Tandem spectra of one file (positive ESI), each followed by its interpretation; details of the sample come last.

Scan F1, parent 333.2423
167.1067: 0.32 "C10H15O2+",
173.1326: 0.26 "C13H17+",
187.1482: 0.20 "C14H19+",
225.1638: 0.18,
243.1744: 0.15 "C17H23O+",
261.1849: 0.20 "C17H25O2+",
279.2108: 0.27 "C21H27+",
297.2213: 0.50 "C21H29O+",
315.2318: 1.00 "C21H31O2+",
333.2425: 0.11 "C21H33O3+ (precursor)"
Annotation: The ion is C21H33O3+. Confidence 1.00. Elutes at 31.0 min.

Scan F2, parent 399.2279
127.1120: 0.07 "C8H15O+",
237.1637: 0.08 "C18H21+",
271.1541: 0.12,
281.1900: 0.06 "C20H25O+",
283.1693: 0.06 "C19H23O2+",
293.1899: 0.07 "C21H25O+",
309.1848: 0.14 "C21H25O2+",
338.2113: 1.00 "C22H28NO2+",
339.2147: 0.06,
381.1085: 0.07
Annotation: Tentative composition C23H31N2O4+. Confidence 0.87. Elutes at 31.1 min.

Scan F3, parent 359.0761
285.0756: 0.04 "C16H13O5+",
299.0550: 0.02 "C16H11O6+",
300.0628: 0.08 "C16H12O6+•",
301.0706: 0.12 "C16H13O6+",
313.0706: 0.14 "C17H13O6+",
323.1278: 0.03,
331.0812: 0.04 "C17H15O7+",
341.0656: 0.41 "C18H13O7+",
341.1379: 0.04,
359.0760: 1.00 "C18H15O8+ (precursor)"
Annotation: Ion C18H15O8+, likely [M+H]+ of C18H14O8; structure open. Confidence 0.91. Elutes at 31.1 min.

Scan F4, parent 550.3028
72.0815: 0.31 "C4H10N+",
120.0811: 0.44 "C8H10N+",
127.0868: 0.64 "C6H11N2O+",
187.0867: 0.39 "C11H11N2O+",
258.1602: 0.62 "C15H20N3O+",
265.1547: 0.76 "C14H21N2O3+",
286.1550: 1.00 "C16H20N3O2+",
306.1601: 0.10 "C19H20N3O+",
334.1551: 0.12 "C20H20N3O2+",
434.2073: 0.13 "C25H28N3O4+"
Annotation: Ion C30H40N5O5+, likely [M+H]+ of C30H39N5O5; structure open. Likely class: Polypeptides. Confidence 1.00. Elutes at 31.1 min.
Ranked candidates for C30H39N5O5 [M+H]+: CC(C)C(N)C(=O)NC(Cc1c[nH]c2ccccc12)C(=O)NC(Cc1ccccc1)C(=O)NC(C(=O)O)C(C)C (in silico): 0.16; something else: 0.84

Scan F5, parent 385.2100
59.0499: 1.00 "C3H7O+",
117.0913: 0.87 "C6H13O2+",
175.1329: 0.29 "C9H19O3+",
237.1637: 0.11 "C18H21+",
279.1742: 0.10 "C20H23O+",
297.1848: 0.59 "C20H25O2+",
307.1692: 0.12 "C21H23O2+",
324.1956: 0.52 "C21H26NO2+",
325.1800: 0.24 "C21H25O3+",
368.1855: 0.11 "C22H26NO4+"
Annotation: The ion is C22H29N2O4+. Confidence 0.97. Elutes at 31.1 min.

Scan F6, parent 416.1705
62.0608: 0.26 "C2H8NO+",
222.0760: 0.02,
285.0392: 1.00 "C15H9O6+",
286.0427: 0.03,
355.1174: 0.69 "C20H19O6+",
356.1210: 0.04,
356.2220: 0.04
Annotation: Ion C22H26NO7+, likely [M+H]+ of C22H25NO7; structure open. Likely class: Anthracenes. Confidence 0.93. Elutes at 31.2 min.
Ranked candidates for C22H25NO7 [M+H]+: CCCCCC(NCCO)c1c(O)cc2c(c1O)C(=O)c1c(O)cc(O)cc1C2=O (in silico): 0.14; something else: 0.86

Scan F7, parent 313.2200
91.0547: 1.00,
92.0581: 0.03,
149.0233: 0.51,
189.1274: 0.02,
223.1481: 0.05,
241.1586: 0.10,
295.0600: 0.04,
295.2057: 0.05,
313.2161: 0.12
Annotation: No confident match or formula. Elutes at 31.2 min.

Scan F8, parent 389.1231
177.0911: 0.57 "C11H13O2+",
195.0289: 0.75 "C9H7O5+",
221.0809: 0.61 "C12H13O4+",
283.0601: 0.62 "C16H11O5+",
283.1692: 0.58,
285.1122: 0.49 "C17H17O4+",
297.0394: 0.50,
325.1799: 0.57,
343.1177: 0.75 "C19H19O6+",
371.1125: 1.00 "C20H19O7+"
Annotation: Ion C20H21O8+, likely [M+H]+ of C20H20O8; structure open. Confidence 0.90. Elutes at 31.2 min.

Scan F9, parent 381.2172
125.0711: 0.25 "C6H9N2O+",
159.1168: 0.18 "C12H15+",
265.1585: 0.11 "C19H21O+",
293.1898: 0.22 "C21H25O+",
303.1588: 0.16,
321.1846: 0.14 "C22H25O2+",
338.2113: 0.22 "C22H28NO2+",
345.1698: 0.14,
363.2062: 0.30 "C23H27N2O2+",
381.2170: 1.00 "C23H29N2O3+ (precursor)"
Annotation: Tentative composition C23H29N2O3+. Confidence 0.65. Elutes at 31.4 min.

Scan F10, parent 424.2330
251.1429: 0.38,
283.1691: 0.80 "C19H23O2+",
293.1534: 0.33 "C20H21O2+",
311.1640: 0.47 "C20H23O3+",
325.1797: 0.46 "C21H25O3+",
343.1902: 1.00 "C21H27O4+",
353.1746: 0.29 "C22H25O4+",
361.2008: 0.23 "C21H29O5+",
371.1851: 0.74 "C22H27O5+",
389.1957: 0.50 "C22H29O6+"
Annotation: Ion C22H34NO7+, likely [M+NH4]+ of C22H30O7; structure open. Confidence 0.99. Elutes at 31.4 min.
Ranked candidates for C22H30O7 [M+NH4]+: C=C1CC23CC1(O)CCC2C1(C=O)CC(O)CC(C)(C(=O)OC)C1C3C(=O)OC: 0.18; C=C1C(O)C23CC1(O)CCC2C1(C=O)CCCC(C)(C(=O)OC)C1C3C(=O)OC: 0.05; C=C1CC23CC1(O)C(O)CC2C1(C=O)CCCC(C)(C(=O)OC)C1C3C(=O)OC: 0.05; C=C1CC23CC1(O)CCC2C1(C=O)CCC(O)C(C)(C(=O)OC)C1C3C(=O)OC: 0.04; something else: 0.68

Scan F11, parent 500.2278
183.1380: 0.22 "C11H19O2+",
199.1329: 0.14 "C11H19O3+",
200.1363: 0.12,
201.1485: 0.62 "C11H21O3+",
220.0605: 0.14 "C11H10NO4+",
222.0760: 1.00 "C11H12NO4+",
342.0970: 0.09 "C18H16NO6+",
396.1441: 0.86 "C22H22NO6+",
414.1546: 0.91 "C22H24NO7+",
432.1652: 0.78 "C22H26NO8+"
Annotation: Tentative composition C27H34NO8+. Confidence 0.72. Elutes at 31.4 min.

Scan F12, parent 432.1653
220.0602: 0.25 "C11H10NO4+",
222.0758: 0.86 "C11H12NO4+",
342.0969: 0.07 "C18H16NO6+",
346.0915: 0.07 "C17H16NO7+",
353.1016: 0.06 "C20H17O6+",
371.1121: 0.07 "C20H19O7+",
396.1437: 1.00 "C22H22NO6+",
397.1469: 0.05,
414.1542: 0.73 "C22H24NO7+",
432.1649: 0.37 "C22H26NO8+ (precursor)"
Annotation: The ion is C22H26NO8+. Confidence 0.92. Co-elutes with F11, which gives this ion as a fragment: possibly formed in the source. Elutes at 31.4 min.

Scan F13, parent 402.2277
62.0608: 0.61 "C2H8NO+",
253.1586: 0.52 "C18H21O+",
281.1536: 0.47 "C19H21O2+",
295.1692: 0.41 "C20H23O2+",
297.1848: 0.33 "C20H25O2+",
314.2113: 0.30 "C20H28NO2+",
342.2064: 0.39 "C21H28NO3+",
356.2220: 0.43 "C22H30NO3+",
384.2167: 1.00 "C23H30NO4+",
402.2291: 0.50 "C23H32NO5+ (precursor)"
Annotation: The ion is C23H32NO5+. Confidence 0.99. Elutes at 31.5 min.

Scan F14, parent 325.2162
209.1325: 0.16 "C16H17+",
235.1481: 0.49 "C18H19+",
237.1638: 0.45 "C18H21+",
253.1587: 0.50 "C18H21O+",
265.1587: 0.17 "C19H21O+",
282.1237: 0.20,
297.1849: 1.00 "C20H25O2+",
307.1693: 0.16,
307.2056: 0.30 "C22H27O+",
325.2161: 0.49 "C22H29O2+ (precursor)"
Annotation: The ion is C22H29O2+. Confidence 1.00. Elutes at 31.5 min.

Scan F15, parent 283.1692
209.1324: 1.00 "C16H17+",
210.1349: 0.04,
222.0759: 0.04,
223.1480: 0.63 "C17H19+",
224.1514: 0.03,
237.1637: 0.20 "C18H21+",
251.1429: 0.30 "C18H19O+",
265.1582: 0.07 "C19H21O+",
265.1949: 0.04,
283.1689: 0.38 "C19H23O2+ (precursor)"
Annotation: The ion is C19H23O2+. Confidence 1.00. Elutes at 31.5 min.

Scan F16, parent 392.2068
149.0233: 1.00 "C8H5O3+",
269.1535: 0.54 "C18H21O2+",
297.1484: 0.95 "C19H21O3+",
299.1277: 0.42 "C18H19O4+",
311.1640: 0.20 "C20H23O3+",
329.1746: 0.28 "C20H25O4+",
339.1590: 0.46 "C21H23O4+",
347.1852: 0.24 "C20H27O5+",
357.1694: 0.63 "C21H25O5+",
375.1801: 0.67 "C21H27O6+"
Annotation: Ion C21H30NO6+, likely [M+NH4]+ of C21H26O6; structure open. Confidence 0.93. Elutes at 31.6 min.

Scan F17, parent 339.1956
129.0911: 0.38 "C7H13O2+",
245.0920: 0.33,
265.1585: 0.29 "C19H21O+",
275.1791: 0.29 "C21H23+",
279.1378: 0.37 "C19H19O2+",
293.1897: 0.48 "C21H25O+",
303.1741: 0.39 "C22H23O+",
311.2003: 0.48 "C21H27O2+",
321.1847: 0.62 "C22H25O2+",
339.1944: 1.00 "C22H27O3+ (precursor)"
Annotation: The ion is C22H27O3+. Confidence 0.97. Elutes at 31.7 min.

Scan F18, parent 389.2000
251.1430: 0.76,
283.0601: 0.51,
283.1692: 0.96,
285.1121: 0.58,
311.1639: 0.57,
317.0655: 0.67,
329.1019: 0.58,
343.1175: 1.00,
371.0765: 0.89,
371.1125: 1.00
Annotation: Not annotated. Elutes at 31.8 min.

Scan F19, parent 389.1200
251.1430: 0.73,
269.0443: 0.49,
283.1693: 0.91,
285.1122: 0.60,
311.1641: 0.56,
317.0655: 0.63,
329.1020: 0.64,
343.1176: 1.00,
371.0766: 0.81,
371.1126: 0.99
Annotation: Unassigned. Elutes at 31.8 min.

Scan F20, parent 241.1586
145.1012: 0.09 "C11H13+",
157.1011: 0.06 "C12H13+",
159.1168: 0.09 "C12H15+",
171.1168: 0.08 "C13H15+",
180.0372: 0.09,
183.1169: 0.16 "C14H15+",
185.1325: 0.11 "C14H17+",
199.1481: 0.08 "C15H19+",
223.1480: 0.08 "C17H19+",
241.1585: 1.00 "C17H21O+ (precursor)"
Annotation: The ion is C17H21O+. Confidence 0.99. Elutes at 31.9 min.

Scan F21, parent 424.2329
223.1481: 0.39 "C17H19+",
251.1430: 0.53,
283.1691: 1.00 "C19H23O2+",
300.0864: 0.39,
311.1640: 0.53 "C20H23O3+",
343.1903: 0.50 "C21H27O4+",
356.1490: 0.49,
361.2007: 0.43 "C21H29O5+",
371.1852: 0.88 "C22H27O5+",
389.1956: 0.66 "C22H29O6+"
Annotation: Ion C22H34NO7+, likely [M+NH4]+ of C22H30O7; structure open. Confidence 0.97. Elutes at 31.9 min.
Ranked candidates for C22H30O7 [M+NH4]+: C=C1CC23CC1(O)CCC2C1(C=O)CC(O)CC(C)(C(=O)OC)C1C3C(=O)OC: 0.18; C=C1C(O)C23CC1(O)CCC2C1(C=O)CCCC(C)(C(=O)OC)C1C3C(=O)OC: 0.05; C=C1CC23CC1(O)C(O)CC2C1(C=O)CCCC(C)(C(=O)OC)C1C3C(=O)OC: 0.05; C=C1CC23CC1(O)CCC2C1(C=O)CCC(O)C(C)(C(=O)OC)C1C3C(=O)OC: 0.04; something else: 0.68

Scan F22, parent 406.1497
251.1429: 0.21 "C18H19O+",
257.0443: 0.23 "C14H9O5+",
283.1691: 0.50,
285.0393: 0.22,
285.1484: 0.21 "C18H21O3+",
317.0654: 0.47 "C16H13O7+",
343.1175: 0.35 "C19H19O6+",
357.0967: 0.24 "C19H17O7+",
371.1123: 1.00 "C20H19O7+",
389.1229: 0.25 "C20H21O8+"
Annotation: The ion is C20H24NO8+. Confidence 0.91. Elutes at 31.9 min.

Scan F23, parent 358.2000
235.1480: 0.36 "C18H19+",
253.1586: 0.94 "C18H21O+",
270.1851: 0.36 "C18H24NO+",
281.1534: 1.00 "C19H21O2+",
295.1692: 0.41 "C20H23O2+",
297.1848: 0.38 "C20H25O2+",
312.1949: 0.37,
313.1797: 0.43 "C20H25O3+",
340.1900: 0.45 "C21H26NO3+",
341.0654: 0.81
Annotation: The ion is C21H28NO4+. Confidence 0.99. Elutes at 32.0 min.

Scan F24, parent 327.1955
98.9846: 0.23,
173.0962: 0.10 "C12H13O+",
187.1118: 0.19 "C13H15O+",
225.1273: 0.10 "C16H17O+",
253.1586: 0.26 "C18H21O+",
267.1743: 0.18 "C19H23O+",
281.1899: 0.16 "C20H25O+",
291.1743: 0.28 "C21H23O+",
309.1848: 0.55 "C21H25O2+",
327.1953: 1.00 "C21H27O3+ (precursor)"
Annotation: Tentative composition C21H27O3+. Confidence 0.84. Elutes at 32.1 min.

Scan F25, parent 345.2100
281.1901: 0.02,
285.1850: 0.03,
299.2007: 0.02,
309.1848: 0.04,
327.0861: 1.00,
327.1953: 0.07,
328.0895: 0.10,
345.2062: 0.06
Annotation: Unassigned. Elutes at 32.1 min.

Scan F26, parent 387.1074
285.0392: 1.00 "C15H9O6+",
286.0427: 0.05,
298.1882: 0.06,
299.0549: 0.07 "C16H11O6+",
309.0391: 0.10 "C17H9O6+",
311.0549: 0.34 "C17H11O6+",
327.0862: 0.18 "C18H15O6+",
351.0862: 0.43 "C20H15O6+",
369.0967: 0.57 "C20H17O7+",
387.1073: 0.10 "C20H19O8+ (precursor)"
Annotation: Ion C20H19O8+, likely [M+H]+ of C20H18O8; structure open. Likely class: Anthracenes. Confidence 0.98. Elutes at 32.2 min.
Ranked candidates for C20H18O8 [M+H]+: versicolorone, CC(=O)CCC(CO)c1c(O)cc2c(c1O)C(=O)c1c(O)cc(O)cc1C2=O: 0.19; CC1(O)CCC(c2c(O)cc3c(c2O)C(=O)c2c(O)cc(O)cc2C3=O)CO1: 0.08; CC(=O)CCCC(O)c1c(O)cc2c(c1O)C(=O)c1c(O)cc(O)cc1C2=O: 0.07; something else: 0.66

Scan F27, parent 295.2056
157.0496: 0.07,
171.1168: 0.04 "C13H15+",
199.1482: 0.16 "C15H19+",
221.1325: 0.05 "C17H17+",
223.1481: 0.34 "C17H19+",
235.1481: 0.04 "C18H19+",
237.1637: 0.53 "C18H21+",
239.1794: 0.04 "C18H23+",
277.1951: 0.19 "C21H25+",
295.2056: 1.00 "C21H27O+ (precursor)"
Annotation: Tentative composition C21H27O+. Confidence 0.82. Elutes at 32.2 min.

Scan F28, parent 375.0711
287.0549: 0.02,
301.0706: 0.09 "C16H13O6+",
315.0498: 0.06 "C16H11O7+",
325.0341: 1.00 "C17H9O7+",
326.0376: 0.05,
329.0655: 0.27 "C17H13O7+",
343.0449: 0.12 "C17H11O8+",
357.0603: 0.50 "C18H13O8+",
358.0639: 0.02,
375.0710: 0.64 "C18H15O9+ (precursor)"
Annotation: The ion is C18H15O9+. Confidence 0.98. Elutes at 32.2 min.

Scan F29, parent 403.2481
223.0795: 0.25,
255.1743: 0.26 "C18H23O+",
281.1900: 0.37 "C20H25O+",
283.1693: 0.24 "C19H23O2+",
297.1849: 0.48 "C20H25O2+",
307.2055: 0.67 "C22H27O+",
325.1801: 0.42 "C21H25O3+",
325.2161: 1.00 "C22H29O2+",
334.1185: 0.49,
385.2371: 0.47 "C24H33O4+"
Annotation: The ion is C24H35O5+. Confidence 0.99. Elutes at 32.4 min.

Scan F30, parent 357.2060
177.0910: 0.26 "C11H13O2+",
223.1481: 0.23 "C17H19+",
237.1273: 0.29 "C17H17O+",
237.1637: 0.29 "C18H21+",
249.1848: 1.00 "C16H25O2+",
283.1692: 0.43 "C19H23O2+",
297.1848: 0.61 "C20H25O2+",
311.2003: 0.25 "C21H27O2+",
339.1951: 0.29 "C22H27O3+",
357.2056: 0.36 "C22H29O4+ (precursor)"
Annotation: The ion is C22H29O4+. Confidence 0.99. Elutes at 32.4 min.

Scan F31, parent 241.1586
133.1013: 0.05 "C10H13+",
145.1012: 0.09 "C11H13+",
157.1013: 0.07 "C12H13+",
159.1169: 0.08 "C12H15+",
171.1169: 0.07 "C13H15+",
183.1170: 0.16 "C14H15+",
185.1326: 0.12 "C14H17+",
199.1482: 0.08 "C15H19+",
223.1481: 0.06 "C17H19+",
241.1586: 1.00 "C17H21O+ (precursor)"
Annotation: The ion is C17H21O+. Confidence 0.99. Elutes at 32.5 min.

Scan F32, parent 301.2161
173.0961: 0.11 "C12H13O+",
173.1324: 0.09 "C13H17+",
195.1168: 0.06,
209.1324: 0.07,
225.1637: 0.05 "C17H21+",
241.1585: 0.05 "C17H21O+",
265.1949: 0.24 "C20H25+",
283.1707: 0.05,
283.2054: 0.57 "C20H27O+",
301.2159: 1.00 "C20H29O2+ (precursor)"
Annotation: The ion is C20H29O2+. Confidence 1.00. Elutes at 32.5 min.

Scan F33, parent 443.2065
59.0499: 1.00 "C3H7O+",
117.0913: 0.77 "C6H13O2+",
175.1118: 0.35 "C12H15O+",
175.1329: 0.36 "C9H19O3+",
199.1118: 0.44 "C14H15O+",
271.0964: 0.27 "C16H15O4+",
283.1329: 0.35 "C18H19O3+",
383.1844: 0.27 "C23H27O5+",
407.1853: 0.37 "C25H27O5+",
425.1952: 0.41 "C25H29O6+"
Annotation: The ion is best explained as C25H31O7+. Elutes at 32.6 min.

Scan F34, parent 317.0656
147.0916: 0.04,
148.0949: 0.02,
271.0599: 0.64 "C15H11O5+",
272.0632: 0.03,
288.0580: 0.03,
299.0548: 0.96 "C16H11O6+",
299.2009: 0.02,
300.0582: 0.06,
317.0657: 1.00 "C16H13O7+ (precursor)"
Annotation: The ion is C16H13O7+. Confidence 1.00. Elutes at 32.7 min.

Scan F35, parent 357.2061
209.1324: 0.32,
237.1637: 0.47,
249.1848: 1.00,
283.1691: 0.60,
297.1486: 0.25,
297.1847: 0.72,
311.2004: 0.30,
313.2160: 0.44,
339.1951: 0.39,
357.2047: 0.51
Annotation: No annotation. Elutes at 32.7 min.

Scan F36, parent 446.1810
203.0854: 0.09 "C16H11+",
205.1010: 0.21 "C16H13+",
221.0959: 0.31 "C16H13O+",
222.0759: 0.06 "C11H12NO4+",
249.0907: 1.00 "C17H13O2+",
250.0941: 0.05,
267.1013: 0.69 "C17H15O3+",
268.1047: 0.04,
359.0280: 0.06,
410.1229: 0.06
Annotation: Ion C23H28NO8+, likely [M+NH4]+ of C23H24O8; structure open. Confidence 0.99. Elutes at 32.7 min.

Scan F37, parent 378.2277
237.1637: 0.05 "C18H21+",
265.1586: 0.16 "C19H21O+",
269.1535: 0.09 "C18H21O2+",
283.1691: 0.44 "C19H23O2+",
297.1848: 0.08 "C20H25O2+",
307.1691: 0.09 "C21H23O2+",
325.1796: 0.28 "C21H25O3+",
343.1902: 1.00 "C21H27O4+",
344.1937: 0.06,
361.2007: 0.13 "C21H29O5+"
Annotation: Ion C21H32NO5+, likely [M+NH4]+ of C21H28O5; structure open. Confidence 0.99. Elutes at 32.9 min.
Ranked candidates for C21H28O5 [M+NH4]+: CC(=O)C1CCC2(O)C3=CC(=O)C4CC(O)C(O)CC4(C)C3=CCC12C: 0.04; CC(=O)C1(O)CCC2C3CC4OC45CC(=O)CCC5(C)C3C(=O)CC21C: 0.04; CC(=O)C1CC(=O)C2(O)C3CCC4CC(=O)CCC4(C)C3CC(=O)C12C: 0.04; something else: 0.88

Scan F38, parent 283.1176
173.0597: 0.30 "C11H9O2+",
188.0831: 0.16 "C12H12O2+•",
189.0909: 0.41 "C12H13O2+",
205.0858: 0.45 "C12H13O3+",
206.0938: 0.16 "C12H14O3+•",
209.1323: 0.21,
221.1170: 1.00 "C13H17O3+",
223.1479: 0.12,
237.1119: 0.94 "C13H17O4+",
265.1068: 0.22 "C14H17O5+"
Annotation: Ion C14H19O6+, likely [M+H]+ of C14H18O6; structure open. Confidence 0.88. Elutes at 33.0 min.

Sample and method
Organism: Aspergillus nidulans
Mass spectrometer: Q Exactive
Preparation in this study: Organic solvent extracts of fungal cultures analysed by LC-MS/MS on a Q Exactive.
Study design: Aspergillus nidulans wild type is compared with a strain in which the histone deacetylase RpdA is knocked down, to see how HDAC loss changes the secondary metabolome. Three biological replicates of each strain were extracted with organic solvent.
Sample: strain: FGSC A4; genotype: wild type; extract: organic solvent extract
Title: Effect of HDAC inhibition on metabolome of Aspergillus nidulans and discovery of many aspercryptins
